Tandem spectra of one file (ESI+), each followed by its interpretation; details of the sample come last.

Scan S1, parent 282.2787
strong (>30%): 282.2786 [C18H36NO+ precursor] 240.2679 [C16H34N+ loss of C2H2O]
medium (5-30%): 83.0860 [C6H11+] 69.0704 [C5H9+] 60.0451 [C2H6NO+] 97.1015 [C7H13+] 57.0706 [C4H9+] 55.0550 [C4H7+] 71.0861 [C5H11+] 85.1017 [C6H13+] 90.9770 111.1170 [C8H15+] 80.9484
weak (<5%): 81.0703 [C6H9+] 200.2013 [C12H26NO+ loss of C6H10] 159.9132 125.1329 [C9H17+] 262.2386 224.0577 167.9630 268.8540 245.9593 216.9276 277.9270 213.9389 85.0652 [C5H9O+] 50.0718 58.9159
Annotation?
The ion is C18H36NO+. Retention 5.2 min.
Possible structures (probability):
0.44 N-[(E)-hexadec-2-enyl]acetamide, CCCCCCCCCCCCCC=CCNC(C)=O as [M+H]+
0.08 N-[(2S,3R)-3-hydroxyhexadecan-2-yl]acetamide, CCCCCCCCCCCCCC(O)C(C)NC(C)=O as [M+H-H2O]+
0.48 other

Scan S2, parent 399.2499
strong (>30%): 199.0726 [C6H16O5P+] 57.0706 [C4H9+ (piece *CCCC)] 55.0549 [C4H7+] 299.1611 [C12H28O6P+ (piece *OP(=O)(OCCOCCCC)OCCOCCCC)] 101.0963 [C6H13O+ (piece *CCOCCCC)]
medium (5-30%): 83.0860 [C6H11+] 143.0101 [C2H8O5P+] 98.9844 [H4O4P+] 200.0760 59.0498 [C3H7O+] 124.9997 [C2H6O4P+] 300.1646
weak (<5%): 399.2496 [C18H40O7P+ precursor]
What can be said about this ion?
Tri(butoxyethyl)phosphate, CCCCOCCOP(=O)(OCCOCCCC)OCCOCCCC; C18H39O7P, [M+H]+. No standard was run. Class: Organic phosphoric acids and derivatives. Retention 5.5 min.
Possible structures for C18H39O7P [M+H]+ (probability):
0.97 Tri(butoxyethyl)phosphate, CCCCOCCOP(=O)(OCCOCCCC)OCCOCCCC
0.03 other

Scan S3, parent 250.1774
strong (>30%): 250.1771 [C13H25NNaO2+ precursor]
medium (5-30%): 57.0707 [C4H9+] 80.9484 151.1119 [C10H15O+ loss of C3H10NNaO] 90.9771 85.0653 [C5H9O+] 133.1009 [C10H13+] 193.1952 159.1164 [C12H15+ loss of CH10NNaO2] 64.0164 [C2H3NNa+] 233.1886 95.0860 [C7H11+] 165.1273 [C11H17O+ loss of C2H8NNaO] 71.0498 [C4H7O+] 125.9649 109.0648 [C7H9O+] 135.1166 [C10H15+] 113.0963 [C7H13O+] 94.0738 81.0999
Which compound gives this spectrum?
The ion is C13H25NNaO2+. Another ion of the same compound would help confirm this. Retention 5.6 min.

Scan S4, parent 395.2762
strong (>30%): 395.2761 [C21H40NaO5+ precursor] 119.0855 [C9H11+]
medium (5-30%): 80.9483 135.0804 [C9H11O+] 82.9451
weak (<5%): 90.9769 379.3122 377.0221 221.1561 73.0032 94.9122 53.0060 104.0483 71.0661
Identity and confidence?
C21H40NaO5+; most likely C21H40O5 as [M+Na]+. No structure assigned. Another ion of the same compound would help confirm this. Retention 5.6 min.

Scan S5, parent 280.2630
strong (>30%): 69.0704 [C5H9+] 83.0859 [C6H11+] 81.0703 [C6H9+] 133.0646 95.0858 [C7H11+] 97.1014 [C7H13+] 240.2679 109.1013 [C8H13+] 90.9770 245.2262 [C18H29+ loss of H2O + NH3] 82.9454 280.2628 [C18H34NO+ precursor] 55.0549 [C4H7+] 67.0549 [C5H7+] 57.0706 [C4H9+] 263.2361 [C18H31O+ loss of NH3] 71.0860 [C5H11+] 60.0450 [C2H6NO+] 111.1169 [C8H15+] 121.1010 [C9H13+]
medium (5-30%): 123.1168 [C9H15+] 107.0856 [C8H11+] 119.0856 [C9H11+] 147.1165 [C11H15+] 80.9483 133.1010 [C10H13+] 135.1169 [C10H15+] 149.1320 [C11H17+] 163.1476 [C12H19+] 144.9271 100.0757 [C5H10NO+] 114.0914 [C6H12NO+] 179.1793 [C13H23+] 125.1323 [C9H17+] 105.0700 [C8H9+] 79.0546 [C6H7+]
What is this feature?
The ion is C18H34NO+. Retention 5.1 min.

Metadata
Sample origin: Homo sapiens
MS platform: Q Exactive
Sample: material: blood plasma
Project: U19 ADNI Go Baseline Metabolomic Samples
Tags: plasma
Accession: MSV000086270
